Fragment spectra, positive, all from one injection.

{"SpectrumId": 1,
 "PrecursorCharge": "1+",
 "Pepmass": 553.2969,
 "ions": [[70.0647, 1920, "C4H8N+"], [72.0804, 847, "C4H10N+"], [133.0607, 442, "C4H9N2O3+"], [213.0874, 853], [230.1138, 10000, "C9H16N3O4+"], [231.1165, 1124], [245.1147, 609, "C11H13N6O+"], [553.2988, 770, "precursor"]]}
Interpretation: Composition C25H41N6O8+; not identified further. (p = 0.99). Observed at 4.4 min.

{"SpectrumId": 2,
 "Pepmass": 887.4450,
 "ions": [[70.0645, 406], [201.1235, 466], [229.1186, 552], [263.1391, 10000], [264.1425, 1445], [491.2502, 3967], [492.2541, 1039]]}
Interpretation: Unknown. Observed at 4.4 min.

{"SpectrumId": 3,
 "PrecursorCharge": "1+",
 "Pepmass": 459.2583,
 "ions": [[70.0648, 9819, "C4H8N+"], [71.0680, 554], [72.0804, 1542, "C4H10N+"], [98.0600, 1688, "C5H8NO+"], [126.0550, 1340, "C6H8NO2+"], [169.1335, 3181, "C9H17N2O+"], [197.1285, 7700, "C10H17N2O2+"], [198.1322, 773], [229.1195, 574], [263.1391, 9741, "C14H19N2O3+"], [264.1428, 1511], [360.1920, 6108, "C19H26N3O4+ (C5H9NO lost)"], [361.1948, 1108], [459.2607, 10000, "precursor"]]}
Interpretation: C24H35N4O5+; most likely C24H34N4O5 as [M+H]+. No structure assigned. Class: Polypeptides. (p = 1.00). Observed at 4.5 min.
Possible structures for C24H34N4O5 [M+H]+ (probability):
  CC(C)C(N)C(=O)N1CCCC1C(=O)N1CCCC1C(=O)NC(Cc1ccccc1)C(=O)O (in silico), p=22%
  not listed, p=78%

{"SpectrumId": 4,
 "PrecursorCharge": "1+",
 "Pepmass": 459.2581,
 "ions": [[70.0649, 8804, "C4H8N+"], [72.0803, 1311, "C4H10N+"], [86.0964, 533, "C5H12N+"], [98.0599, 1849, "C5H8NO+"], [126.0549, 1309, "C6H8NO2+"], [169.1334, 3237, "C9H17N2O+"], [197.1285, 7422, "C10H17N2O2+"], [198.1317, 760], [245.1294, 573, "C14H17N2O2+"], [263.1395, 9648, "C14H19N2O3+"], [264.1429, 1436], [360.1919, 6040, "C19H26N3O4+ (C5H9NO lost)"], [361.1951, 1302], [459.2601, 10000, "precursor"]]}
Interpretation: C24H35N4O5+; most likely C24H34N4O5 as [M+H]+. No structure assigned. Class: Polypeptides. (p = 1.00). Observed at 4.5 min.
Possible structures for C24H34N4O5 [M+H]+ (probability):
  CC(C)C(N)C(=O)N1CCCC1C(=O)N1CCCC1C(=O)NC(Cc1ccccc1)C(=O)O (in silico), p=22%
  not listed, p=78%

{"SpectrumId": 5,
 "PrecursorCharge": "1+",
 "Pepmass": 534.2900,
 "ions": [[70.0649, 2869, "C4H8N+"], [86.0963, 1161, "C5H12N+"], [116.0704, 1622, "C5H10NO2+"], [181.0970, 576, "C9H13N2O2+"], [213.1235, 10000, "C10H17N2O3+"], [214.1266, 1071], [217.1342, 978, "C13H17N2O+"], [245.1293, 570, "C14H17N2O2+"], [326.2079, 1600, "C16H28N3O4+"], [360.1918, 971, "C19H26N3O4+"], [534.2923, 1669, "precursor"]]}
Interpretation: C26H40N5O7+; most likely C26H39N5O7 as [M+H]+. No structure assigned. (p = 0.96). Observed at 4.5 min.

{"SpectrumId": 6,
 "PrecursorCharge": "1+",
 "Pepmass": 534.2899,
 "ions": [[70.0647, 3062, "C4H8N+"], [86.0964, 1038, "C5H12N+"], [116.0707, 1580, "C5H10NO2+"], [181.0978, 598, "C9H13N2O2+"], [213.1236, 10000, "C10H17N2O3+"], [214.1262, 920], [217.1337, 496, "C13H17N2O+"], [326.2073, 1445, "C16H28N3O4+"], [360.1917, 470, "C19H26N3O4+"], [534.2932, 1537, "precursor"]]}
Interpretation: C26H40N5O7+; most likely C26H39N5O7 as [M+H]+. No structure assigned. (p = 0.97). Observed at 4.5 min.

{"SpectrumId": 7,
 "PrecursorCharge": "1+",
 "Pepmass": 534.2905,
 "ions": [[70.0648, 3289, "C4H8N+"], [86.0963, 1486, "C5H12N+"], [116.0709, 1788, "C5H10NO2+"], [181.0976, 778, "C9H13N2O2+"], [213.1237, 10000, "C10H17N2O3+"], [214.1273, 978], [326.2084, 1394, "C16H28N3O4+"], [419.2302, 432], [534.2928, 1635, "precursor"]]}
Interpretation: C26H40N5O7+; most likely C26H39N5O7 as [M+H]+. No structure assigned. (p = 0.97). Observed at 4.5 min.

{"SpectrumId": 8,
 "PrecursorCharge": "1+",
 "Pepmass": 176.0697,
 "ions": [[83.0129, 208, "C4H3O2+ (C6H7N lost)"], [92.0496, 243, "C6H6N+ (C4H4O2 lost)"], [103.0542, 2939, "C8H7+ (C2H3NO2 lost)"], [104.0560, 341], [120.0446, 705, "C7H6NO+ (C3H4O lost)"], [130.0287, 476], [130.0652, 4138, "C9H8N+ (CH2O2 lost)"], [131.0495, 251, "C9H7O+ (CH3NO lost)"], [131.0685, 463], [140.0497, 581, "C10H6N+ (2 H2O lost)"], [158.0602, 1055, "C10H8NO+ (H2O lost)"], [176.0708, 10000, "precursor"]]}
Interpretation: C10H10NO2+; most likely C10H9NO2 as [M+H]+. No structure assigned. Class: Quinolines and derivatives. (p = 1.00). Observed at 4.6 min.
Possible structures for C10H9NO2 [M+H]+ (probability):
  4-hydroxy-3-methyl-1H-quinolin-2-one, Cc1c(O)c2ccccc2[nH]c1=O, p=35%
  7-hydroxy-8-methyl-1H-quinolin-2-one, Cc1c(O)ccc2ccc(=O)[nH]c12, p=3%
  not listed, p=62%

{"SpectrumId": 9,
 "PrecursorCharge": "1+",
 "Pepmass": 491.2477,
 "ions": [[70.0648, 2185, "C4H8N+"], [120.0808, 1606, "C8H10N+"], [245.1288, 10000, "C14H17N2O2+"], [246.1322, 2522], [263.1395, 3772, "C14H19N2O3+"], [264.1427, 531]]}
Interpretation: Composition C24H35N4O7+; not identified further. (p = 0.98). Observed at 4.6 min.

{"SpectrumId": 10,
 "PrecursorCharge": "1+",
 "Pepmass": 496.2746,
 "ions": [[70.0649, 10000, "C4H8N+"], [86.0964, 873, "C5H12N+"], [116.0708, 667, "C5H10NO2+"], [183.0759, 753, "C8H11N2O3+"], [183.1490, 3772, "C10H19N2O+"], [211.1445, 1163, "C11H19N2O2+"], [213.1241, 779, "C10H17N2O3+"], [266.1143, 1440, "C12H16N3O4+"], [351.2033, 5171, "C17H27N4O4+"], [352.2068, 1328], [379.1983, 3877, "C18H27N4O5+"], [380.2008, 638], [478.2632, 767], [496.2780, 2534, "precursor"]]}
Interpretation: C23H38N5O7+; most likely C23H37N5O7 as [M+H]+. No structure assigned. Class: Polypeptides. (p = 0.92). Observed at 4.6 min.
Possible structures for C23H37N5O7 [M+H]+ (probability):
  CCC(C)C(NC(=O)C1CCCN1C(=O)CNC(=O)C1CCC(=O)N1)C(=O)NC(C(=O)O)C(C)C (in silico), p=8%
  CC(C)CC(NC(=O)C1CCCN1C(=O)CNC(=O)C1CCC(=O)N1)C(=O)NC(C(=O)O)C(C)C (in silico), p=6%
  not listed, p=86%

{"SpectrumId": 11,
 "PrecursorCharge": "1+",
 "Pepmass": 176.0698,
 "ions": [[83.0125, 243, "C4H3O2+ (C6H7N lost)"], [92.0495, 253, "C6H6N+ (C4H4O2 lost)"], [103.0542, 2837, "C8H7+ (C2H3NO2 lost)"], [104.0541, 403], [120.0446, 707, "C7H6NO+ (C3H4O lost)"], [130.0290, 482], [130.0652, 4363, "C9H8N+ (CH2O2 lost)"], [131.0493, 185, "C9H7O+ (CH3NO lost)"], [131.0688, 406], [140.0495, 571, "C10H6N+ (2 H2O lost)"], [158.0599, 999, "C10H8NO+ (H2O lost)"], [176.0707, 10000, "precursor"]]}
Interpretation: C10H10NO2+; most likely C10H9NO2 as [M+H]+. No structure assigned. Class: Quinolines and derivatives. (p = 1.00). Observed at 4.6 min.
Possible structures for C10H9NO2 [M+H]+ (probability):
  4-hydroxy-3-methyl-1H-quinolin-2-one, Cc1c(O)c2ccccc2[nH]c1=O, p=35%
  7-hydroxy-8-methyl-1H-quinolin-2-one, Cc1c(O)ccc2ccc(=O)[nH]c12, p=3%
  not listed, p=62%

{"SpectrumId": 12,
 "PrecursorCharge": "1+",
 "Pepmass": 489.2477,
 "ions": [[70.0648, 764, "C4H8N+"], [120.0807, 1176, "C8H10N+"], [245.1288, 10000, "C14H17N2O2+"], [246.1320, 1411], [263.1393, 487, "C14H19N2O3+"]]}
Interpretation: Composition C28H33N4O4+; not identified further. Class: Carboxylic acids and derivatives. (p = 1.00). Observed at 4.6 min.

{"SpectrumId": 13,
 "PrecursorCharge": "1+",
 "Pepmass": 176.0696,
 "ions": [[77.0384, 198, "C6H5+ (C4H5NO2 lost)"], [83.0126, 177, "C4H3O2+ (C6H7N lost)"], [92.0494, 250, "C6H6N+ (C4H4O2 lost)"], [103.0541, 2844, "C8H7+ (C2H3NO2 lost)"], [104.0551, 368], [120.0443, 690, "C7H6NO+ (C3H4O lost)"], [130.0288, 466], [130.0651, 4285, "C9H8N+ (CH2O2 lost)"], [131.0490, 180, "C9H7O+ (CH3NO lost)"], [131.0679, 429], [140.0492, 518, "C10H6N+ (2 H2O lost)"], [158.0599, 966, "C10H8NO+ (H2O lost)"], [176.0706, 10000, "precursor"]]}
Interpretation: C10H10NO2+; most likely C10H9NO2 as [M+H]+. No structure assigned. Class: Quinolines and derivatives. (p = 1.00). Observed at 4.6 min.
Possible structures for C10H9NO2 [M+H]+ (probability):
  4-hydroxy-3-methyl-1H-quinolin-2-one, Cc1c(O)c2ccccc2[nH]c1=O, p=35%
  7-hydroxy-8-methyl-1H-quinolin-2-one, Cc1c(O)ccc2ccc(=O)[nH]c12, p=3%
  not listed, p=62%

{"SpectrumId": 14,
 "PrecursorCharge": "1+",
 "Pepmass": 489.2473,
 "ions": [[70.0648, 855, "C4H8N+"], [120.0806, 1272, "C8H10N+"], [245.1285, 10000, "C14H17N2O2+"], [246.1318, 1464]]}
Interpretation: Composition C28H33N4O4+; not identified further. Class: Carboxylic acids and derivatives. (p = 1.00). Observed at 4.6 min.

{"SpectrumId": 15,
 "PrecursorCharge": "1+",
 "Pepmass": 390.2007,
 "ions": [[68.0494, 775, "C4H6N+"], [70.0650, 774, "C4H8N+"], [86.0959, 789, "C5H12N+"], [102.0915, 3811, "C5H12NO+"], [116.0704, 1429, "C5H10NO2+"], [120.0812, 3508, "C8H10N+"], [136.0757, 1164, "C8H10NO+"], [166.0872, 873, "C9H12NO2+"], [213.1234, 634, "C10H17N2O3+"], [215.1189, 3127, "C13H15N2O+"], [216.1219, 604], [261.1238, 10000, "C14H17N2O3+"], [262.1265, 1135], [390.2030, 1860, "precursor"]]}
Interpretation: C20H28N3O5+; most likely C20H27N3O5 as [M+H]+. No structure assigned. Class: Carboxylic acids and derivatives. (p = 0.93). Observed at 4.6 min.
Possible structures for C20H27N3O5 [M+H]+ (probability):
  CC(CO)CC(N)C(=O)N1C=CCC1C(=O)NC(Cc1ccccc1)C(=O)O (in silico), p=11%
  not listed, p=89%

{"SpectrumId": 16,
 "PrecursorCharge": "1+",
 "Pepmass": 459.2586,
 "ions": [[70.0648, 8330, "C4H8N+"], [71.0683, 377], [72.0804, 1001, "C4H10N+"], [98.0601, 1653, "C5H8NO+"], [126.0551, 1162, "C6H8NO2+"], [169.1337, 2617, "C9H17N2O+"], [197.1285, 6616, "C10H17N2O2+"], [198.1320, 688], [245.1292, 381, "C14H17N2O2+"], [263.1396, 8716, "C14H19N2O3+"], [264.1429, 1285], [360.1920, 6045, "C19H26N3O4+ (C5H9NO lost)"], [361.1956, 1311], [459.2608, 10000, "precursor"]]}
Interpretation: C24H35N4O5+; most likely C24H34N4O5 as [M+H]+. No structure assigned. Class: Polypeptides. (p = 1.00). Observed at 4.7 min.
Possible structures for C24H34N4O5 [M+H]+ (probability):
  CC(C)C(N)C(=O)N1CCCC1C(=O)N1CCCC1C(=O)NC(Cc1ccccc1)C(=O)O (in silico), p=22%
  not listed, p=78%

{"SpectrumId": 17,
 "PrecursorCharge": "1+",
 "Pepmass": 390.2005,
 "ions": [[68.0491, 565, "C4H6N+"], [70.0651, 795, "C4H8N+"], [84.0806, 447, "C5H10N+"], [86.0972, 653, "C5H12N+"], [102.0910, 3645, "C5H12NO+"], [116.0708, 1294, "C5H10NO2+"], [120.0812, 3206, "C8H10N+"], [136.0760, 1092, "C8H10NO+"], [166.0863, 417, "C9H12NO2+"], [187.1235, 683, "C12H15N2+"], [215.1185, 2856, "C13H15N2O+"], [261.1237, 10000, "C14H17N2O3+"], [262.1271, 1333], [390.2030, 1671, "precursor"]]}
Interpretation: C20H28N3O5+; most likely C20H27N3O5 as [M+H]+. No structure assigned. Class: Carboxylic acids and derivatives. (p = 0.94). Observed at 4.7 min.
Possible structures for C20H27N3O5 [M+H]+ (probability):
  CC(CO)CC(N)C(=O)N1C=CCC1C(=O)NC(Cc1ccccc1)C(=O)O (in silico), p=11%
  not listed, p=89%

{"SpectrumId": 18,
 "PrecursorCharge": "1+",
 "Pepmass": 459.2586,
 "ions": [[70.0648, 8979, "C4H8N+"], [71.0682, 476], [72.0804, 1298, "C4H10N+"], [98.0599, 2087, "C5H8NO+"], [126.0549, 1503, "C6H8NO2+"], [169.1335, 2761, "C9H17N2O+"], [197.1286, 5942, "C10H17N2O2+"], [198.1318, 664], [263.1393, 10000, "C14H19N2O3+"], [264.1426, 1392], [360.1920, 5923, "C19H26N3O4+ (C5H9NO lost)"], [361.1953, 1181], [459.2606, 9307, "precursor"]]}
Interpretation: C24H35N4O5+; most likely C24H34N4O5 as [M+H]+. No structure assigned. Class: Polypeptides. (p = 1.00). Observed at 4.7 min.
Possible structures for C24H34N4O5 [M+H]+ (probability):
  CC(C)C(N)C(=O)N1CCCC1C(=O)N1CCCC1C(=O)NC(Cc1ccccc1)C(=O)O (in silico), p=22%
  not listed, p=78%

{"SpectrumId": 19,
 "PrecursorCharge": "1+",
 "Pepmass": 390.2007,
 "ions": [[68.0498, 664, "C4H6N+"], [70.0645, 588, "C4H8N+"], [84.0807, 499, "C5H10N+"], [86.0965, 827, "C5H12N+"], [102.0913, 3586, "C5H12NO+"], [116.0706, 1221, "C5H10NO2+"], [120.0807, 2979, "C8H10N+"], [136.0751, 1071, "C8H10NO+"], [187.1234, 711, "C12H15N2+"], [215.1179, 2201, "C13H15N2O+"], [261.1240, 10000, "C14H17N2O3+"], [262.1268, 1764], [277.1559, 478], [390.2035, 1631, "precursor"]]}
Interpretation: C20H28N3O5+; most likely C20H27N3O5 as [M+H]+. No structure assigned. Class: Carboxylic acids and derivatives. (p = 0.94). Observed at 4.7 min.
Possible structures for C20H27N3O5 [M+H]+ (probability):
  CC(CO)CC(N)C(=O)N1C=CCC1C(=O)NC(Cc1ccccc1)C(=O)O (in silico), p=11%
  not listed, p=89%

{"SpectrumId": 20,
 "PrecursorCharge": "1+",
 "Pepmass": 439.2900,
 "ions": [[70.0648, 8335, "C4H8N+"], [86.0964, 2815, "C5H12N+"], [98.0601, 1506, "C5H8NO+"], [116.0705, 958, "C5H10NO2+"], [126.0549, 1088, "C6H8NO2+"], [183.1494, 2473, "C10H19N2O+"], [211.1446, 5972, "C11H19N2O2+"], [212.1473, 737], [215.1392, 533, "C10H19N2O3+"], [229.1549, 10000, "C11H21N2O3+"], [230.1583, 1236], [326.2079, 5972, "C16H28N3O4+"], [327.2120, 767], [439.2917, 8726, "precursor"]]}
Interpretation: C22H39N4O5+; most likely C22H38N4O5 as [M+H]+. No structure assigned. Class: Polypeptides. (p = 0.98). Observed at 4.7 min.
Possible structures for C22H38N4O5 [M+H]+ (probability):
  CC(C)CC(N)C(=O)N1CCCC1C(=O)N1CCCC1C(=O)NC(CC(C)C)C(=O)O, p=4%
  CCC(C)C(NC(=O)C1CCCN1C(=O)C1CCCN1C(=O)C(N)CC(C)C)C(=O)O (in silico), p=4%
  CCC(C)C(N)C(=O)N1CCCC1C(=O)N1CCCC1C(=O)NC(C(=O)O)C(C)CC (in silico), p=3%
  CCC(C)C(N)C(=O)N1CCCC1C(=O)N1CCCC1C(=O)NC(CC(C)C)C(=O)O (in silico), p=3%
  not listed, p=86%

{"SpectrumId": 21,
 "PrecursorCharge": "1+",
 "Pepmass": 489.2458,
 "ions": [[70.0649, 2917, "C4H8N+"], [86.0965, 452, "C5H12N+"], [116.0708, 440, "C5H10NO2+"], [120.0808, 1760, "C8H10N+"], [211.1446, 911, "C11H19N2O2+"], [213.1238, 1615, "C10H17N2O3+"], [217.1334, 480, "C13H17N2O+"], [245.1289, 10000, "C14H17N2O2+"], [246.1320, 1427], [263.1399, 1526, "C14H19N2O3+"], [281.0460, 1271], [378.0985, 709]]}
Interpretation: Composition C28H33N4O4+; not identified further. Class: Carboxylic acids and derivatives. (p = 1.00). Observed at 4.7 min.

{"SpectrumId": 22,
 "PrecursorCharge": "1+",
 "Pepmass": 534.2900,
 "ions": [[70.0648, 2939, "C4H8N+"], [86.0961, 1146, "C5H12N+"], [116.0706, 1189, "C5H10NO2+"], [181.0971, 601, "C9H13N2O2+"], [213.1237, 10000, "C10H17N2O3+"], [214.1272, 922], [326.2078, 1583, "C16H28N3O4+"], [419.2289, 455, "C21H31N4O5+"], [534.2925, 1683, "precursor"]]}
Interpretation: C26H40N5O7+; most likely C26H39N5O7 as [M+H]+. No structure assigned. (p = 0.97). Observed at 4.8 min.

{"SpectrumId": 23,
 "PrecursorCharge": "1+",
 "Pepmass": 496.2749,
 "ions": [[70.0648, 10000, "C4H8N+"], [86.0964, 709, "C5H12N+"], [169.0606, 634, "C7H9N2O3+"], [183.0767, 1328, "C8H11N2O3+"], [183.1495, 5601, "C10H19N2O+"], [211.1447, 760, "C11H19N2O2+"], [266.1140, 2192, "C12H16N3O4+"], [328.2240, 874, "C16H30N3O4+"], [351.2030, 7734, "C17H27N4O4+"], [352.2074, 1440], [379.1980, 5181, "C18H27N4O5+"], [380.2007, 905], [478.2668, 1058, "C23H36N5O6+ (H2O lost)"], [496.2781, 3364, "precursor"]]}
Interpretation: C23H38N5O7+; most likely C23H37N5O7 as [M+H]+. No structure assigned. Class: Polypeptides. (p = 0.91). Observed at 4.8 min.
Possible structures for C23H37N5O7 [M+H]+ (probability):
  CCC(C)C(NC(=O)C1CCCN1C(=O)CNC(=O)C1CCC(=O)N1)C(=O)NC(C(=O)O)C(C)C (in silico), p=8%
  CC(C)CC(NC(=O)C1CCCN1C(=O)CNC(=O)C1CCC(=O)N1)C(=O)NC(C(=O)O)C(C)C (in silico), p=6%
  not listed, p=86%

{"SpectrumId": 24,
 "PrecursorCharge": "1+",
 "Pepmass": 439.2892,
 "ions": [[70.0648, 7183, "C4H8N+"], [86.0961, 2800, "C5H12N+"], [98.0600, 1771, "C5H8NO+"], [116.0709, 532, "C5H10NO2+"], [126.0549, 1181, "C6H8NO2+"], [183.1493, 2234, "C10H19N2O+"], [211.1442, 5952, "C11H19N2O2+"], [212.1473, 784], [229.1550, 10000, "C11H21N2O3+"], [230.1583, 1271], [326.2079, 6196, "C16H28N3O4+"], [327.2113, 1075], [439.2917, 9243, "precursor"]]}
Interpretation: C22H39N4O5+; most likely C22H38N4O5 as [M+H]+. No structure assigned. Class: Polypeptides. (p = 0.98). Observed at 4.8 min.
Possible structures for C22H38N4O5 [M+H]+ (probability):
  CC(C)CC(N)C(=O)N1CCCC1C(=O)N1CCCC1C(=O)NC(CC(C)C)C(=O)O, p=4%
  CCC(C)C(NC(=O)C1CCCN1C(=O)C1CCCN1C(=O)C(N)CC(C)C)C(=O)O (in silico), p=4%
  CCC(C)C(N)C(=O)N1CCCC1C(=O)N1CCCC1C(=O)NC(C(=O)O)C(C)CC (in silico), p=3%
  CCC(C)C(N)C(=O)N1CCCC1C(=O)N1CCCC1C(=O)NC(CC(C)C)C(=O)O (in silico), p=3%
  not listed, p=86%

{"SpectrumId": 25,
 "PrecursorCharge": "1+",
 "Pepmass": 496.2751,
 "ions": [[70.0648, 10000, "C4H8N+"], [71.0683, 592], [169.0613, 659, "C7H9N2O3+"], [183.0767, 1151, "C8H11N2O3+"], [183.1494, 4761, "C10H19N2O+"], [184.1520, 645], [211.1445, 566, "C11H19N2O2+"], [266.1133, 1798, "C12H16N3O4+"], [351.2030, 6270, "C17H27N4O4+"], [352.2062, 1255], [379.1978, 3789, "C18H27N4O5+"], [380.2017, 698], [478.2659, 829, "C23H36N5O6+ (H2O lost)"], [496.2761, 2603, "precursor"]]}
Interpretation: C23H38N5O7+; most likely C23H37N5O7 as [M+H]+. No structure assigned. Class: Polypeptides. (p = 0.92). Observed at 4.8 min.
Possible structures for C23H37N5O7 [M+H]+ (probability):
  CCC(C)C(NC(=O)C1CCCN1C(=O)CNC(=O)C1CCC(=O)N1)C(=O)NC(C(=O)O)C(C)C (in silico), p=8%
  CC(C)CC(NC(=O)C1CCCN1C(=O)CNC(=O)C1CCC(=O)N1)C(=O)NC(C(=O)O)C(C)C (in silico), p=6%
  not listed, p=86%

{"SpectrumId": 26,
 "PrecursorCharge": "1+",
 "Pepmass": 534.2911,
 "ions": [[70.0646, 2808, "C4H8N+"], [86.0962, 1146, "C5H12N+"], [116.0706, 1575, "C5H10NO2+"], [181.0972, 674, "C9H13N2O2+"], [213.1237, 10000, "C10H17N2O3+"], [214.1259, 960], [326.2079, 1553, "C16H28N3O4+"], [534.2919, 1687, "precursor"]]}
Interpretation: C26H40N5O7+; most likely C26H39N5O7 as [M+H]+. No structure assigned. (p = 0.97). Observed at 4.8 min.

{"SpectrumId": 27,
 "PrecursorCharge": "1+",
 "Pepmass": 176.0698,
 "ions": [[77.0374, 426], [92.0493, 352, "C6H6N+ (C4H4O2 lost)"], [103.0541, 2883, "C8H7+ (C2H3NO2 lost)"], [120.0443, 606, "C7H6NO+ (C3H4O lost)"], [130.0301, 590], [130.0652, 4580, "C9H8N+ (CH2O2 lost)"], [131.0688, 525], [140.0486, 486, "C10H6N+ (2 H2O lost)"], [148.0768, 506], [149.1069, 671], [158.0606, 784, "C10H8NO+ (H2O lost)"], [176.0705, 10000, "precursor"]]}
Interpretation: C10H10NO2+; most likely C10H9NO2 as [M+H]+. No structure assigned. Class: Quinolines and derivatives. (p = 0.99). Observed at 4.8 min.
Possible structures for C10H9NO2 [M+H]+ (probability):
  4-hydroxy-3-methyl-1H-quinolin-2-one, Cc1c(O)c2ccccc2[nH]c1=O, p=35%
  7-hydroxy-8-methyl-1H-quinolin-2-one, Cc1c(O)ccc2ccc(=O)[nH]c12, p=3%
  not listed, p=62%

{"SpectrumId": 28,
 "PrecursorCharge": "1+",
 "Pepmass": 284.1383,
 "ions": [[130.0653, 10000, "C9H8N+"], [131.0684, 1084], [132.0810, 594, "C9H10N+"], [170.0600, 545, "C11H8NO+"], [284.1397, 2280, "precursor"]]}
Interpretation: cyclo(L-Trp-L-Pro), O=C1NC(Cc2c[nH]c3ccccc23)C(=O)N2CCCC12 or a close isomer (C16H17N3O2, [M+H]+). Class: Carboxylic acids and derivatives. (p = 0.98). Observed at 4.8 min.
Possible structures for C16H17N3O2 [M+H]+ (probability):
  cyclo(L-Trp-L-Pro), O=C1NC(Cc2c[nH]c3ccccc23)C(=O)N2CCCC12, p=98%
  not listed, p=2%

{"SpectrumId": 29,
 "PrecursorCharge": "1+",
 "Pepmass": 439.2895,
 "ions": [[70.0649, 7549, "C4H8N+"], [86.0964, 3013, "C5H12N+"], [98.0601, 1782, "C5H8NO+"], [116.0708, 718, "C5H10NO2+"], [126.0552, 1163, "C6H8NO2+"], [183.1493, 2407, "C10H19N2O+"], [211.1446, 5957, "C11H19N2O2+"], [212.1478, 593], [215.1392, 470, "C10H19N2O3+"], [229.1553, 10000, "C11H21N2O3+"], [230.1577, 1125], [326.2083, 6274, "C16H28N3O4+"], [327.2108, 1066], [439.2924, 8960, "precursor"]]}
Interpretation: C22H39N4O5+; most likely C22H38N4O5 as [M+H]+. No structure assigned. Class: Polypeptides. (p = 0.98). Observed at 4.8 min.
Possible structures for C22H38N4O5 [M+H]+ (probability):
  CC(C)CC(N)C(=O)N1CCCC1C(=O)N1CCCC1C(=O)NC(CC(C)C)C(=O)O, p=4%
  CCC(C)C(NC(=O)C1CCCN1C(=O)C1CCCN1C(=O)C(N)CC(C)C)C(=O)O (in silico), p=4%
  CCC(C)C(N)C(=O)N1CCCC1C(=O)N1CCCC1C(=O)NC(C(=O)O)C(C)CC (in silico), p=3%
  CCC(C)C(N)C(=O)N1CCCC1C(=O)N1CCCC1C(=O)NC(CC(C)C)C(=O)O (in silico), p=3%
  not listed, p=86%

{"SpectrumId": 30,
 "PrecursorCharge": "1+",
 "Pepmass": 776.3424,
 "ions": [[70.0649, 1154, "C4H8N+"], [136.0757, 2512, "C8H10NO+"], [159.0765, 2446, "C6H11N2O3+"], [197.1288, 1316, "C10H17N2O2+"], [203.1028, 10000, "C8H15N2O4+"], [204.1062, 759], [225.1235, 1637, "C11H17N2O3+"], [340.1516, 1447], [366.1671, 1151], [383.1944, 1058], [411.1877, 1597], [574.2514, 3420], [575.2543, 927], [776.3475, 3352, "precursor"]]}
Interpretation: C35H50N7O13+; most likely C35H49N7O13 as [M+H]+. No structure assigned. Class: Polypeptides. (p = 0.96). Observed at 4.9 min.
Possible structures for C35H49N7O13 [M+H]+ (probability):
  CC(C)CC(NC(=O)C1CCC(=O)N1)C(=O)NC(CC(=O)O)C(=O)NC(C)C(=O)NC(Cc1ccc(O)cc1)C(=O)N1CCCC1C(=O)NC(CO)C(=O)O (in silico), p=15%
  not listed, p=85%

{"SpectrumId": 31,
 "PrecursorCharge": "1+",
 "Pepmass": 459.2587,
 "ions": [[70.0647, 10000, "C4H8N+"], [71.0679, 434], [72.0804, 1290, "C4H10N+"], [98.0599, 2401, "C5H8NO+"], [126.0550, 1440, "C6H8NO2+"], [169.1336, 3079, "C9H17N2O+"], [197.1284, 6006, "C10H17N2O2+"], [198.1313, 702], [263.1393, 9849, "C14H19N2O3+"], [264.1424, 1432], [360.1916, 5601, "C19H26N3O4+ (C5H9NO lost)"], [361.1950, 1124], [459.2605, 8755, "precursor"]]}
Interpretation: C24H35N4O5+; most likely C24H34N4O5 as [M+H]+. No structure assigned. Class: Polypeptides. (p = 1.00). Observed at 4.9 min.
Possible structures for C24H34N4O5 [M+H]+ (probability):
  CC(C)C(N)C(=O)N1CCCC1C(=O)N1CCCC1C(=O)NC(Cc1ccccc1)C(=O)O (in silico), p=22%
  not listed, p=78%

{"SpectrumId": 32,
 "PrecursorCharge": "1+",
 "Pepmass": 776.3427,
 "ions": [[70.0649, 1243, "C4H8N+"], [136.0757, 2476, "C8H10NO+"], [159.0766, 2104, "C6H11N2O3+"], [197.1284, 1118, "C10H17N2O2+"], [203.1029, 10000, "C8H15N2O4+"], [204.1059, 543], [225.1234, 1427, "C11H17N2O3+"], [340.1511, 1558], [366.1666, 970], [383.1933, 994, "C17H27N4O6+"], [411.1883, 1428, "C18H27N4O7+"], [574.2508, 3508], [575.2540, 840], [776.3484, 3501, "precursor"]]}
Interpretation: C35H50N7O13+; most likely C35H49N7O13 as [M+H]+. No structure assigned. Class: Polypeptides. (p = 0.96). Observed at 4.9 min.
Possible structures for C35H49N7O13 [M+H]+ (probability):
  CC(C)CC(NC(=O)C1CCC(=O)N1)C(=O)NC(CC(=O)O)C(=O)NC(C)C(=O)NC(Cc1ccc(O)cc1)C(=O)N1CCCC1C(=O)NC(CO)C(=O)O (in silico), p=15%
  not listed, p=85%

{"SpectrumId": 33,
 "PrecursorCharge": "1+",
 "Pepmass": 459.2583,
 "ions": [[70.0647, 10000, "C4H8N+"], [71.0679, 505], [72.0802, 1350, "C4H10N+"], [98.0598, 2062, "C5H8NO+"], [126.0548, 1316, "C6H8NO2+"], [169.1337, 2854, "C9H17N2O+"], [197.1285, 6240, "C10H17N2O2+"], [198.1320, 574], [263.1393, 9897, "C14H19N2O3+"], [264.1426, 1317], [360.1917, 5015, "C19H26N3O4+ (C5H9NO lost)"], [361.1957, 1074], [459.2604, 8037, "precursor"]]}
Interpretation: C24H35N4O5+; most likely C24H34N4O5 as [M+H]+. No structure assigned. Class: Polypeptides. (p = 1.00). Observed at 4.9 min.
Possible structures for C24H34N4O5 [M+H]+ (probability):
  CC(C)C(N)C(=O)N1CCCC1C(=O)N1CCCC1C(=O)NC(Cc1ccccc1)C(=O)O (in silico), p=22%
  not listed, p=78%

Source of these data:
Organism or sample type: Burkholderia thailandensis
Mass spectrometer: impact II
Material: bacterial culture extract
Extract: ethyl acetate (100%)
